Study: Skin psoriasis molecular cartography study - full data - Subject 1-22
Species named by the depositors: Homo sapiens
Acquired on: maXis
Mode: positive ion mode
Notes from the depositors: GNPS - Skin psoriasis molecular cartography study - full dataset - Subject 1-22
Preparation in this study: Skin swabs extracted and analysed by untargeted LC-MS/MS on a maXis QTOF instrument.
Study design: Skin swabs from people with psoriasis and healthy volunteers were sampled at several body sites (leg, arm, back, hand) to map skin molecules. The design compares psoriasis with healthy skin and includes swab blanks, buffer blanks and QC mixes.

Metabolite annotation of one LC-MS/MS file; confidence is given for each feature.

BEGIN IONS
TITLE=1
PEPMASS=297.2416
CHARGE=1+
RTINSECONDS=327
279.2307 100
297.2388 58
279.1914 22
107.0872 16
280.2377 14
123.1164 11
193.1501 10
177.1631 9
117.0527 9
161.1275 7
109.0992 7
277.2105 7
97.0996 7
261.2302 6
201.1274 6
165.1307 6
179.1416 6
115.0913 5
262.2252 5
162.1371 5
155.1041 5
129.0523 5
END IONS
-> The ion is C18H33O3+.
Assigned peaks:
97.0996 = C7H13+
117.0527 = C5H9O3+ (C13H24 lost)
123.1164 = C9H15+ (C9H18O3 lost)
177.1631 = C13H21+ (C5H12O3 lost)
179.1416 = C12H19O+ (C6H14O2 lost)
279.2307 = C18H31O2+ (H2O lost)
297.2388 = C18H33O3+ precursor

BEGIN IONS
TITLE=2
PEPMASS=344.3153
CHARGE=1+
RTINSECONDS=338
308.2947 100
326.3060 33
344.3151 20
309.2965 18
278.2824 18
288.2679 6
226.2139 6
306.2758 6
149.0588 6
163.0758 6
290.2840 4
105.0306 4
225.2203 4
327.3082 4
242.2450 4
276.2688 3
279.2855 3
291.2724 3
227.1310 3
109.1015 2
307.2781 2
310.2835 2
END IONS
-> The ion is C20H42NO3+.
Assigned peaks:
225.2203 = C15H29O+ (C5H13NO2 lost)
226.2139 = C14H28NO+ (C6H14O2 lost)
278.2824 = C19H36N+ (CH6O3 lost)
290.2840 = C20H36N+ (3 H2O lost)
308.2947 = C20H38NO+ (2 H2O lost)
326.3060 = C20H40NO2+ (H2O lost)
344.3151 = C20H42NO3+ precursor

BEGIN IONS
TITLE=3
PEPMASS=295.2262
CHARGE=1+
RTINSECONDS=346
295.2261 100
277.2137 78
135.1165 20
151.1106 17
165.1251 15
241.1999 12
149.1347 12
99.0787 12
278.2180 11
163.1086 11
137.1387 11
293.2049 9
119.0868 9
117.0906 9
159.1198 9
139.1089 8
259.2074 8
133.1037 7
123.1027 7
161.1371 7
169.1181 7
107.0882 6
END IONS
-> The ion is C18H31O3+.
Assigned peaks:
99.0787 = C6H11O+ (C12H20O2 lost)
117.0906 = C6H13O2+ (C12H18O lost)
135.1165 = C10H15+ (C8H16O3 lost)
151.1106 = C10H15O+ (C8H16O2 lost)
277.2137 = C18H29O2+ (H2O lost)
295.2261 = C18H31O3+ precursor

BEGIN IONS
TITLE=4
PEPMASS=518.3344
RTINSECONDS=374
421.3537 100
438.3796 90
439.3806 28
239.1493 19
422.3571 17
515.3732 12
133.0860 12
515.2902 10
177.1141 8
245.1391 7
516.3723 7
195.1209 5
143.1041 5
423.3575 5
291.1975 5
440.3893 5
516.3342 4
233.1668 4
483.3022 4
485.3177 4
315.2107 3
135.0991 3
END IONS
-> No annotation.

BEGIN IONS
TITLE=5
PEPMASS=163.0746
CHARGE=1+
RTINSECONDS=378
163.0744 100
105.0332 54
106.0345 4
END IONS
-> The ion is C10H11O2+. Possibly formed in the source.
Assigned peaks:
105.0332 = C7H5O+ (C3H6O lost)
163.0744 = C10H11O2+ precursor
